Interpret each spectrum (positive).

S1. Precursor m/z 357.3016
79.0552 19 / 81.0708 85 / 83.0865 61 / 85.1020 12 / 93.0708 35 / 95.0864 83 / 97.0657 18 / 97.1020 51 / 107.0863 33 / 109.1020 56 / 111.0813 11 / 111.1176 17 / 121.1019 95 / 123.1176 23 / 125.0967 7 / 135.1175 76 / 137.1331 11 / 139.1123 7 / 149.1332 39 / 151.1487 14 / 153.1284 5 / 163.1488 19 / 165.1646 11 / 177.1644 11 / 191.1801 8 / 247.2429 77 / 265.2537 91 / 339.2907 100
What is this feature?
MG 18:1, C21H40O4, [M+H]+ (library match). Retention 476 s.
Peaks: 81.0708 C6H9+; 83.0865 C6H11+; 85.1020 C6H13+; 93.0708 C7H9+; 95.0864 C7H11+; 97.0657 C6H9O+; 97.1020 C7H13+; 107.0863 C8H11+; 109.1020 C8H13+; 111.0813 C7H11O+; 111.1176 C8H15+; 121.1019 C9H13+; 123.1176 C9H15+; 125.0967 C8H13O+; 135.1175 C10H15+; 137.1331 C10H17+; 139.1123 C9H15O+; 149.1332 C11H17+; 151.1487 C11H19+; 153.1284 C10H17O+; 163.1488 C12H19+; 165.1646 C12H21+; 177.1644 C13H21+; 191.1801 C14H23+; 247.2429 C18H31+; 265.2537 C18H33O+; 339.2907 C21H39O3+

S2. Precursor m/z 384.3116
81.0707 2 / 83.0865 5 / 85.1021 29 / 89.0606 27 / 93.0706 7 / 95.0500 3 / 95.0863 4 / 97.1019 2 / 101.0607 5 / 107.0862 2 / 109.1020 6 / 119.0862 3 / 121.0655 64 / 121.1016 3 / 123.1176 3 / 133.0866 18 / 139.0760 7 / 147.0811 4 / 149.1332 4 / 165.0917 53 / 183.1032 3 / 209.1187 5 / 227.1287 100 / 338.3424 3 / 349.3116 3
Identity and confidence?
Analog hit: MG 18:3 | [M+NH4]+ | delta +14.0157 | +CH2. (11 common, 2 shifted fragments) That gives C22H38O4 ([M+NH4]+). Most simply one more CH2 (methylated form or homolog), position undetermined. The formula is firmer than the structure. Retention 460 s.
Peaks: 85.1021 C6H13+; 93.0706 C7H9+; 95.0500 C6H7O+; 107.0862 C8H11+; 121.0655 C8H9O+; 139.0760 C8H11O2+; 147.0811 C10H11O+; 165.0917 C10H13O2+; 183.1032 C10H15O3+; 209.1187 C12H17O3+; 227.1287 C12H19O4+

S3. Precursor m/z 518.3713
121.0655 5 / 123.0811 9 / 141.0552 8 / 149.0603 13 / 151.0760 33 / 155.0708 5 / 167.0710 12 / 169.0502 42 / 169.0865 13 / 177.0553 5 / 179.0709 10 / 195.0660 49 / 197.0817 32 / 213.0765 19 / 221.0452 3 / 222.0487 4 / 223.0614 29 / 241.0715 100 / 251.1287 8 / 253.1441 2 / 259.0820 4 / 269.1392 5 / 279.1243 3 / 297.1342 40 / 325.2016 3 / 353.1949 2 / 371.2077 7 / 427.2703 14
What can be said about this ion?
Ion C27H52NO8+, likely [M+NH4]+ of C27H48O8; structure open. Confidence 0.95. Retention 478 s.
Peaks: 121.0655 C8H9O+; 123.0811 C8H11O+; 141.0552 C7H9O3+; 149.0603 C9H9O2+; 151.0760 C9H11O2+; 155.0708 C8H11O3+; 167.0710 C9H11O3+; 169.0502 C8H9O4+; 169.0865 C9H13O3+; 177.0553 C10H9O3+; 179.0709 C10H11O3+; 195.0660 C10H11O4+; 197.0817 C10H13O4+; 213.0765 C10H13O5+; 223.0614 C11H11O5+; 241.0715 C11H13O6+; 251.1287 C14H19O4+; 259.0820 C11H15O7+; 269.1392 C14H21O5+

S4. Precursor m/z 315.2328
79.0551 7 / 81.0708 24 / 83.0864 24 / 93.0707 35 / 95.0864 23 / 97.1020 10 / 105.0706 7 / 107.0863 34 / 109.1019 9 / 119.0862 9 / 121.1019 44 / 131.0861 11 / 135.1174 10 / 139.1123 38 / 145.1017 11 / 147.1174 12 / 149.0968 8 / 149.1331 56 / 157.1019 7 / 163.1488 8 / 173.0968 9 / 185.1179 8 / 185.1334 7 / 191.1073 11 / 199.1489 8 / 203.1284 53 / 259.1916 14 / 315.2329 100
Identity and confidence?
Composition C21H31O2+; not identified further. Confidence 0.93. Retention 473 s.
Peaks: 79.0551 C6H7+; 81.0708 C6H9+; 83.0864 C6H11+; 93.0707 C7H9+; 95.0864 C7H11+; 97.1020 C7H13+; 105.0706 C8H9+; 107.0863 C8H11+; 109.1019 C8H13+; 119.0862 C9H11+; 121.1019 C9H13+; 131.0861 C10H11+; 135.1174 C10H15+; 139.1123 C9H15O+; 145.1017 C11H13+; 147.1174 C11H15+; 149.0968 C10H13O+; 149.1331 C11H17+; 157.1019 C12H13+; 163.1488 C12H19+; 173.0968 C12H13O+; 185.1334 C14H17+; 191.1073 C12H15O2+; 199.1489 C15H19+; 315.2329 C21H31O2+ precursor

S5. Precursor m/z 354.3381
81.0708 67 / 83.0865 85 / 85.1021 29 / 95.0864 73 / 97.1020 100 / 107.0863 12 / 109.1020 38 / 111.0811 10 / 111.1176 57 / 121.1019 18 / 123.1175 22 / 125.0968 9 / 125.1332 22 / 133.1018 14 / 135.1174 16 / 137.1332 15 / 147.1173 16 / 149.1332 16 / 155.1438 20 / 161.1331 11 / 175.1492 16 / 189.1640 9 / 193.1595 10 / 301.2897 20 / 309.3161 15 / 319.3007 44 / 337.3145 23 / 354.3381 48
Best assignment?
Level 3: related to the [M+H]+ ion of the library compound, NCCCCCCCCCCCCCCCC(=O)C1CCCCC1, with +O (+15.9949 Da). 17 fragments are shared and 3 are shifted. So [M+H]+ of C22H43NO2. The link is tentative. Retention 476 s.
Peaks: 81.0708 C6H9+; 83.0865 C6H11+; 85.1021 C6H13+; 95.0864 C7H11+; 97.1020 C7H13+; 107.0863 C8H11+; 109.1020 C8H13+; 111.0811 C7H11O+; 111.1176 C8H15+; 121.1019 C9H13+; 123.1175 C9H15+; 125.0968 C8H13O+; 125.1332 C9H17+; 135.1174 C10H15+; 149.1332 C11H17+; 319.3007 C22H39O+; 354.3381 C22H44NO2+ precursor

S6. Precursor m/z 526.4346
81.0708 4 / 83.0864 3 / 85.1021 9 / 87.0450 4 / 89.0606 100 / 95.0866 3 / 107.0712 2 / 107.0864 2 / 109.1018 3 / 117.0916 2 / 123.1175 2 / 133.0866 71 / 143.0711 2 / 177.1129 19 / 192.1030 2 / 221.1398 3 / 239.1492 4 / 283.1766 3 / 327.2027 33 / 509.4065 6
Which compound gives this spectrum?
Ion C27H60NO8+, likely [M+NH4]+ of C27H56O8; structure open. Confidence 0.97. Retention 468 s.
Ranked candidates for C27H56O8 [M+NH4]+: CCCCCCCCCCCCCOCCOCCOCCOCCOCCOCCOCCO: 19%; CCCCCCCCCCCC(C)OCCOCCOCCOCCOCCOCCOCCO (in silico): 10%; not listed: 71%
Peaks: 85.1021 C6H13+; 327.2027 C14H31O8+; 509.4065 C27H57O8+

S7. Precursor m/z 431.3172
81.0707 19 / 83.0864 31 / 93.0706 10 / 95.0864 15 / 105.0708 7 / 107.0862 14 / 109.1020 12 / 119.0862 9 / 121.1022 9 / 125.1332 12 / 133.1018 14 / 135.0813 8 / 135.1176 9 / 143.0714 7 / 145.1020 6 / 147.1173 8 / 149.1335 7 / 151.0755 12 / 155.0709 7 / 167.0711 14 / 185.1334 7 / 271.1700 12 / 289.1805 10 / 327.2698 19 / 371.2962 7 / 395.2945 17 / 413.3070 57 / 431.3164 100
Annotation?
Composition C27H43O4+; not identified further. Confidence 0.99. Retention 471 s.
Peaks: 81.0707 C6H9+; 83.0864 C6H11+; 93.0706 C7H9+; 95.0864 C7H11+; 105.0708 C8H9+; 107.0862 C8H11+; 109.1020 C8H13+; 119.0862 C9H11+; 121.1022 C9H13+; 125.1332 C9H17+; 133.1018 C10H13+; 135.0813 C9H11O+; 135.1176 C10H15+; 143.0714 C7H11O3+; 145.1020 C11H13+; 147.1173 C11H15+; 149.1335 C11H17+; 151.0755 C9H11O2+; 155.0709 C8H11O3+; 167.0711 C9H11O3+; 185.1334 C14H17+; 271.1700 C18H23O2+; 289.1805 C18H25O3+; 327.2698 C23H35O+; 371.2962 C25H39O2+; 413.3070 C27H41O3+; 431.3164 C27H43O4+ precursor

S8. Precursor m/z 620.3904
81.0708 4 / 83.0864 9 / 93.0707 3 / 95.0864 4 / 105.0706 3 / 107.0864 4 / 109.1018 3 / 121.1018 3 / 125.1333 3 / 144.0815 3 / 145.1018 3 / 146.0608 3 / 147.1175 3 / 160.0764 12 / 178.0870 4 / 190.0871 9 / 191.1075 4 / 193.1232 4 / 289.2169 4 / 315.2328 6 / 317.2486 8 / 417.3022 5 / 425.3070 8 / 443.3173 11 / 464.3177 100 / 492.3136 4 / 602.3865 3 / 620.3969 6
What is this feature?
Unknown. Retention 477 s.

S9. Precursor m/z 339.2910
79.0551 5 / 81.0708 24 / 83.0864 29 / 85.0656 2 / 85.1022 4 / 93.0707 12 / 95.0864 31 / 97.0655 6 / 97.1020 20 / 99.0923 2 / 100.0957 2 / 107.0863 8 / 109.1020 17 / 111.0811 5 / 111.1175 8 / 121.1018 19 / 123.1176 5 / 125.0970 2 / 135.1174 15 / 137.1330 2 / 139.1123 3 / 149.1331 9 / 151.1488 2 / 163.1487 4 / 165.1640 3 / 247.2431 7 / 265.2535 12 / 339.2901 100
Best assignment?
Composition C21H39O3+; not identified further. Class: Glycerolipids. Possibly formed in the source. Confidence 1.00. Retention 475 s.
Peaks: 79.0551 C6H7+; 81.0708 C6H9+; 83.0864 C6H11+; 85.0656 C5H9O+; 85.1022 C6H13+; 93.0707 C7H9+; 95.0864 C7H11+; 97.0655 C6H9O+; 97.1020 C7H13+; 107.0863 C8H11+; 109.1020 C8H13+; 111.0811 C7H11O+; 111.1175 C8H15+; 121.1018 C9H13+; 123.1176 C9H15+; 125.0970 C8H13O+; 135.1174 C10H15+; 137.1330 C10H17+; 139.1123 C9H15O+; 149.1331 C11H17+; 151.1488 C11H19+; 163.1487 C12H19+; 165.1640 C12H21+; 247.2431 C18H31+; 265.2535 C18H33O+; 339.2901 C21H39O3+ precursor

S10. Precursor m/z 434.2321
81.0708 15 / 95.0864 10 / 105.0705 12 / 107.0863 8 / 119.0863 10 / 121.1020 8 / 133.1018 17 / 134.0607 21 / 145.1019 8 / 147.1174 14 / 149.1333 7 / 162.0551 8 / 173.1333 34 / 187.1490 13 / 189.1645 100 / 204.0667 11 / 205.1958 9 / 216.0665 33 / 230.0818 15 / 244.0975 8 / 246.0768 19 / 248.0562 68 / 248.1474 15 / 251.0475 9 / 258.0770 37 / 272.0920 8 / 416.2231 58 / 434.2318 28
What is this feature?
Ion C27H32NO4+, likely [M+H]+ of C27H31NO4; structure open. Confidence 0.95. Retention 474 s.
Ranked candidates for C27H31NO4 [M+H]+: Ilicicolin H, CC=CC1C(C(=O)c2c(O)ncc(-c3ccc(O)cc3)c2O)C=C(C)C2CCC(C)CC21: 48%; not listed: 52%
Peaks: 81.0708 C6H9+; 95.0864 C7H11+; 105.0705 C8H9+; 107.0863 C8H11+; 119.0863 C9H11+; 121.1020 C9H13+; 133.1018 C10H13+; 134.0607 C8H8NO+; 145.1019 C11H13+; 147.1174 C11H15+; 149.1333 C11H17+; 162.0551 C9H8NO2+; 173.1333 C13H17+; 187.1490 C14H19+; 189.1645 C14H21+; 204.0667 C11H10NO3+; 205.1958 C15H25+; 216.0665 C12H10NO3+; 230.0818 C13H12NO3+; 244.0975 C14H14NO3+; 246.0768 C13H12NO4+; 258.0770 C14H12NO4+; 416.2231 C27H30NO3+; 434.2318 C27H32NO4+ precursor

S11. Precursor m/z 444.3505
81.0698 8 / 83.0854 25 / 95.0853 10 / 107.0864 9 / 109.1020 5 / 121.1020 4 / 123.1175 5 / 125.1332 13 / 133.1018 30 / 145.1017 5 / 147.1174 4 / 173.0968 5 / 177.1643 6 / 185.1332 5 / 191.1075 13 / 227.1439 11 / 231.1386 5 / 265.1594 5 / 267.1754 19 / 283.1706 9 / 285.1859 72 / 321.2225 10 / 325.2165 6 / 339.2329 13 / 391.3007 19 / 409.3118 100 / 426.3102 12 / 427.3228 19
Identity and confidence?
Ion C28H46NO3+, likely [M+NH4]+ of C28H42O3; structure open. Confidence 0.99. Retention 467 s.
Peaks: 81.0698 C6H9+; 83.0854 C6H11+; 95.0853 C7H11+; 107.0864 C8H11+; 109.1020 C8H13+; 123.1175 C9H15+; 125.1332 C9H17+; 133.1018 C10H13+; 145.1017 C11H13+; 147.1174 C11H15+; 173.0968 C12H13O+; 177.1643 C13H21+; 185.1332 C14H17+; 191.1075 C12H15O2+; 227.1439 C16H19O+; 231.1386 C15H19O2+; 285.1859 C19H25O2+; 391.3007 C28H39O+; 409.3118 C28H41O2+; 427.3228 C28H43O3+

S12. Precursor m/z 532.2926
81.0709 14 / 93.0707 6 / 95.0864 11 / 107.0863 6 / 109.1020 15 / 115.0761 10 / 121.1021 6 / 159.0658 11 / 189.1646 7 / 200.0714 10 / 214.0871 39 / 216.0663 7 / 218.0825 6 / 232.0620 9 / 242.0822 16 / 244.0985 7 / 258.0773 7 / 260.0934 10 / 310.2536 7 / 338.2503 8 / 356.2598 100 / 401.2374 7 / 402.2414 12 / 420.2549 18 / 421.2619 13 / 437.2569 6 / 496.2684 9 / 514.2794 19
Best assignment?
The ion is best explained as C29H42NO8+. Retention 467 s.
Peaks: 81.0709 C6H9+; 93.0707 C7H9+; 95.0864 C7H11+; 107.0863 C8H11+; 109.1020 C8H13+; 115.0761 C6H11O2+; 121.1021 C9H13+; 159.0658 C7H11O4+; 189.1646 C14H21+; 200.0714 C12H10NO2+; 214.0871 C13H12NO2+; 216.0663 C12H10NO3+; 218.0825 C12H12NO3+; 232.0620 C12H10NO4+; 242.0822 C14H12NO3+; 244.0985 C14H14NO3+; 258.0773 C14H12NO4+; 260.0934 C14H14NO4+; 310.2536 C22H32N+; 338.2503 C23H32NO+; 356.2598 C23H34NO2+; 402.2414 C24H34O5+•; 420.2549 C27H34NO3+; 421.2619 C24H37O6+; 437.2569 C24H37O7+

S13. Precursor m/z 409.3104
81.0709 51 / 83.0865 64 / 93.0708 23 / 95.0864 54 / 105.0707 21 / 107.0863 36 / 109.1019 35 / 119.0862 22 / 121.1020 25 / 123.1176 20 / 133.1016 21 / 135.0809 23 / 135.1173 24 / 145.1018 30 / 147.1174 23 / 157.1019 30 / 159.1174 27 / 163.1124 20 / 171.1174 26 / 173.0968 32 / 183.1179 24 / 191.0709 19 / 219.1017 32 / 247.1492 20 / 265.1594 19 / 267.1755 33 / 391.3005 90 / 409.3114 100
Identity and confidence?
Composition C28H41O2+; not identified further. Class: Steroids and steroid derivatives. Confidence 1.00. Retention 469 s.
Peaks: 81.0709 C6H9+; 83.0865 C6H11+; 93.0708 C7H9+; 95.0864 C7H11+; 105.0707 C8H9+; 107.0863 C8H11+; 109.1019 C8H13+; 119.0862 C9H11+; 121.1020 C9H13+; 123.1176 C9H15+; 133.1016 C10H13+; 135.0809 C9H11O+; 135.1173 C10H15+; 145.1018 C11H13+; 147.1174 C11H15+; 157.1019 C12H13+; 159.1174 C12H15+; 163.1124 C11H15O+; 171.1174 C13H15+; 173.0968 C12H13O+; 183.1179 C14H15+; 265.1594 C19H21O+; 267.1755 C19H23O+; 391.3005 C28H39O+; 409.3114 C28H41O2+ precursor

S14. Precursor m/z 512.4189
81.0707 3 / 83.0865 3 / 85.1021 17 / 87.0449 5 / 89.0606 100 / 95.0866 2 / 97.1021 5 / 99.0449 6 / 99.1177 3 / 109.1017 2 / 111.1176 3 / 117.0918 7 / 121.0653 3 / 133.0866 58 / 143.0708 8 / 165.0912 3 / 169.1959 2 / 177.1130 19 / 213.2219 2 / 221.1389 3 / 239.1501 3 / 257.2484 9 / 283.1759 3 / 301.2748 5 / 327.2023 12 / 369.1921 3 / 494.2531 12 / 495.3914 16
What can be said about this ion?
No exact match. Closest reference: Polidocanol, CCCCCCCCCCCCOCCOCCOCCOCCOCCOCCOCCOCCOCCO ([M+NH4]+ 600.4681), shifted by -88.0524 (-C4H8O2). (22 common, 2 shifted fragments) So [M+NH4]+ of C26H54O8. The link is tentative. Retention 460 s.
Peaks: 83.0865 C6H11+; 85.1021 C6H13+; 87.0449 C4H7O2+; 89.0606 C4H9O2+; 97.1021 C7H13+; 99.1177 C7H15+; 111.1176 C8H15+; 117.0918 C6H13O2+; 133.0866 C6H13O3+; 169.1959 C12H25+; 177.1130 C8H17O4+; 213.2219 C14H29O+; 221.1389 C10H21O5+; 239.1501 C10H23O6+; 257.2484 C16H33O2+; 283.1759 C12H27O7+; 327.2023 C14H31O8+; 495.3914 C26H55O8+

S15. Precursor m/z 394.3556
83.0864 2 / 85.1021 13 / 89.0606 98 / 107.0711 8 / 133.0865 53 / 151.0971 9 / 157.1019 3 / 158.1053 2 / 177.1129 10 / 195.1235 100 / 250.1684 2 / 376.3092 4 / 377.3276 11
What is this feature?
Ion C21H48NO5+, likely [M+NH4]+ of C21H44O5; structure open. Confidence 0.97. Retention 470 s.
Ranked candidates for C21H44O5 [M+NH4]+: 2-[2-[2-(2-tridecoxyethoxy)ethoxy]ethoxy]ethanol, CCCCCCCCCCCCCOCCOCCOCCOCCO: 13%; 2-[2-[2-(2-tridecan-7-yloxyethoxy)ethoxy]ethoxy]ethanol, CCCCCCC(CCCCCC)OCCOCCOCCOCCO: 6%; CCCCCCCCCCCC(C)OCCOCCOCCOCCO (in silico): 4%; not listed: 77%
Peaks: 85.1021 C6H13+; 107.0711 C4H11O3+; 151.0971 C6H15O4+; 195.1235 C8H19O5+; 377.3276 C21H45O5+

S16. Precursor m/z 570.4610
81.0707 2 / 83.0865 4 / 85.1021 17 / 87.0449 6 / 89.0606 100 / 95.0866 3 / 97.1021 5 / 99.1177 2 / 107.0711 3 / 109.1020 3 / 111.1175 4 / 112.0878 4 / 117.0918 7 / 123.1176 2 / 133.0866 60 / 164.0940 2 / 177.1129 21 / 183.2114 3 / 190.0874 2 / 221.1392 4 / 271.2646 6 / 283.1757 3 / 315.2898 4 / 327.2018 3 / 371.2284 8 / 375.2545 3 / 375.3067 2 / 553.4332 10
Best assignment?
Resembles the [M+NH4]+ spectrum of Polidocanol (CCCCCCCCCCCCOCCOCCOCCOCCOCCOCCOCCOCCOCCO, m/z 600.4681); the precursor differs by -CH2O. (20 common, 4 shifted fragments) Likely C29H60O9, observed as [M+NH4]+. The scaffold is a hypothesis. Retention 470 s.
Peaks: 83.0865 C6H11+; 85.1021 C6H13+; 87.0449 C4H7O2+; 89.0606 C4H9O2+; 97.1021 C7H13+; 99.1177 C7H15+; 107.0711 C4H11O3+; 111.1175 C8H15+; 117.0918 C6H13O2+; 133.0866 C6H13O3+; 177.1129 C8H17O4+; 183.2114 C13H27+; 221.1392 C10H21O5+; 271.2646 C17H35O2+; 283.1757 C12H27O7+; 371.2284 C16H35O9+; 553.4332 C29H61O9+

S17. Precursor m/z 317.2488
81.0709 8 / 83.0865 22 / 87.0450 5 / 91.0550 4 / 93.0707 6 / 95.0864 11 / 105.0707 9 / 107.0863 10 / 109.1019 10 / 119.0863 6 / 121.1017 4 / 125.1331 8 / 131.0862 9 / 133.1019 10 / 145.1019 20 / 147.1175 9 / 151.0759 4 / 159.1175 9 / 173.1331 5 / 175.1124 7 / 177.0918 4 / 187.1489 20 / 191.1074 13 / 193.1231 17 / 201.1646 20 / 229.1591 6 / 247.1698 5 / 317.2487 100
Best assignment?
Ion C21H33O2+, likely [M+H]+ of C21H32O2; structure open. Confidence 0.79. Retention 479 s.
Peaks: 81.0709 C6H9+; 83.0865 C6H11+; 87.0450 C4H7O2+; 91.0550 C7H7+; 93.0707 C7H9+; 95.0864 C7H11+; 105.0707 C8H9+; 107.0863 C8H11+; 109.1019 C8H13+; 119.0863 C9H11+; 121.1017 C9H13+; 125.1331 C9H17+; 131.0862 C10H11+; 133.1019 C10H13+; 145.1019 C11H13+; 147.1175 C11H15+; 151.0759 C9H11O2+; 159.1175 C12H15+; 173.1331 C13H17+; 175.1124 C12H15O+; 177.0918 C11H13O2+; 187.1489 C14H19+; 191.1074 C12H15O2+; 193.1231 C12H17O2+; 201.1646 C15H21+; 229.1591 C16H21O+; 247.1698 C16H23O2+; 317.2487 C21H33O2+ precursor

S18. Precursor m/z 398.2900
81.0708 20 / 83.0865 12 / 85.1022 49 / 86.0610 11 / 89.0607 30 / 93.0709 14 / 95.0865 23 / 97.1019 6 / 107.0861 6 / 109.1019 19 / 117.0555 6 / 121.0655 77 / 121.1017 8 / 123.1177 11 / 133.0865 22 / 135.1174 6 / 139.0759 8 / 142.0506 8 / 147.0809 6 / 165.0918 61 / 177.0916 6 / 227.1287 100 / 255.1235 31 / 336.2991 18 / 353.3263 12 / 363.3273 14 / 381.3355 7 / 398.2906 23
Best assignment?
Ion C22H40NO5+, likely [M+NH4]+ of C22H36O5; structure open. Confidence 0.95. Retention 468 s.
Peaks: 81.0708 C6H9+; 83.0865 C6H11+; 85.1022 C6H13+; 93.0709 C7H9+; 95.0865 C7H11+; 97.1019 C7H13+; 107.0861 C8H11+; 109.1019 C8H13+; 117.0555 C5H9O3+; 121.0655 C8H9O+; 121.1017 C9H13+; 123.1177 C9H15+; 135.1174 C10H15+; 139.0759 C8H11O2+; 147.0809 C10H11O+; 165.0918 C10H13O2+; 177.0916 C11H13O2+; 227.1287 C12H19O4+; 255.1235 C13H19O5+; 398.2906 C22H40NO5+ precursor

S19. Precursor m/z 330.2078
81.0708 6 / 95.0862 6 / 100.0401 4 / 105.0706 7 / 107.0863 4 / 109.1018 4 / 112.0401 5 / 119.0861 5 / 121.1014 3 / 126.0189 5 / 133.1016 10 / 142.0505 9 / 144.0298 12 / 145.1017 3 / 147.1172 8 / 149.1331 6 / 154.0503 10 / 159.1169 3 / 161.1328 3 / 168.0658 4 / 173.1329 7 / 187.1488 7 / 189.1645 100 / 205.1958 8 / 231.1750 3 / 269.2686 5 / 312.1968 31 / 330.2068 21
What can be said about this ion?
Composition C20H28NO3+; not identified further. Confidence 0.99. Retention 462 s.
Peaks: 81.0708 C6H9+; 95.0862 C7H11+; 105.0706 C8H9+; 107.0863 C8H11+; 109.1018 C8H13+; 112.0401 C5H6NO2+; 119.0861 C9H11+; 126.0189 C5H4NO3+; 133.1016 C10H13+; 142.0505 C6H8NO3+; 147.1172 C11H15+; 149.1331 C11H17+; 154.0503 C7H8NO3+; 173.1329 C13H17+; 187.1488 C14H19+; 189.1645 C14H21+; 205.1958 C15H25+; 312.1968 C20H26NO2+; 330.2068 C20H28NO3+ precursor

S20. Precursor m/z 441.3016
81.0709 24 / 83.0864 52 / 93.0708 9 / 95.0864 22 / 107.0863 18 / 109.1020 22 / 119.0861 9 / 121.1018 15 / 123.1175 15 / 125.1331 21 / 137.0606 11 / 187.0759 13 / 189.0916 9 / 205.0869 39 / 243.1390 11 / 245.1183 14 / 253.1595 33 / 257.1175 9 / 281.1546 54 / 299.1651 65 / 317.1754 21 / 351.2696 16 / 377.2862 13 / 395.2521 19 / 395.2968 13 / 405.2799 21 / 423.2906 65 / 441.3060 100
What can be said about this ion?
Not annotated. Retention 475 s.

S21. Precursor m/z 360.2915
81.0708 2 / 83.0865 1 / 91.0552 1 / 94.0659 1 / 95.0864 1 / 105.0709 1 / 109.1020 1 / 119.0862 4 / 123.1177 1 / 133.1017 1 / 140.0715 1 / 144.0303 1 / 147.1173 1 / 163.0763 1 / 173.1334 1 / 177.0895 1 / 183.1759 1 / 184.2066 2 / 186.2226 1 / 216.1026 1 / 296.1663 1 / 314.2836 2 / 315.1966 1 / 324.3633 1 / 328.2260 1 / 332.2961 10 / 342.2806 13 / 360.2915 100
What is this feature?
Composition C23H38NO2+; not identified further. Confidence 0.97. Retention 463 s.
Peaks: 81.0708 C6H9+; 83.0865 C6H11+; 91.0552 C7H7+; 94.0659 C6H8N+; 95.0864 C7H11+; 105.0709 C8H9+; 109.1020 C8H13+; 119.0862 C9H11+; 123.1177 C9H15+; 133.1017 C10H13+; 140.0715 C7H10NO2+; 147.1173 C11H15+; 163.0763 C10H11O2+; 173.1334 C13H17+; 183.1759 C12H23O+; 184.2066 C12H26N+; 186.2226 C12H28N+; 332.2961 C22H38NO+; 342.2806 C23H36NO+; 360.2915 C23H38NO2+ precursor

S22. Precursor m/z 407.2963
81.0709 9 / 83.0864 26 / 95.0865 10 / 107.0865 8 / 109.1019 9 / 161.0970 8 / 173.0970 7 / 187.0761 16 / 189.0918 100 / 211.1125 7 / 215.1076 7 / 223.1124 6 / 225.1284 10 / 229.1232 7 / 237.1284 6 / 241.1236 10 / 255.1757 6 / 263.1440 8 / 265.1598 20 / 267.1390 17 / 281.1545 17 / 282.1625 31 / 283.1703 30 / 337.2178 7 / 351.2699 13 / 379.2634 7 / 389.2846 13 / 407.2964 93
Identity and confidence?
Composition C28H39O2+; not identified further. Confidence 0.94. Retention 472 s.
Peaks: 81.0709 C6H9+; 83.0864 C6H11+; 95.0865 C7H11+; 107.0865 C8H11+; 109.1019 C8H13+; 161.0970 C11H13O+; 173.0970 C12H13O+; 187.0761 C12H11O2+; 189.0918 C12H13O2+; 211.1125 C15H15O+; 215.1076 C14H15O2+; 223.1124 C16H15O+; 225.1284 C16H17O+; 229.1232 C15H17O2+; 237.1284 C17H17O+; 241.1236 C16H17O2+; 255.1757 C18H23O+; 263.1440 C19H19O+; 265.1598 C19H21O+; 267.1390 C18H19O2+; 281.1545 C19H21O2+; 282.1625 C19H22O2+•; 283.1703 C19H23O2+; 337.2178 C23H29O2+; 351.2699 C25H35O+; 389.2846 C28H37O+; 407.2964 C28H39O2+ precursor

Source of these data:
Sample origin: Epicoccum nigrum
Mass spectrometer: Q Exactive
Preparation in this study: Crude extracts of 1 L cultures grown for 1 week; analysed on a Q Exactive mass spectrometer.
Run details: material: crude extract of culture; strain: cf0051; time: 1 week; setting: dark
Dataset: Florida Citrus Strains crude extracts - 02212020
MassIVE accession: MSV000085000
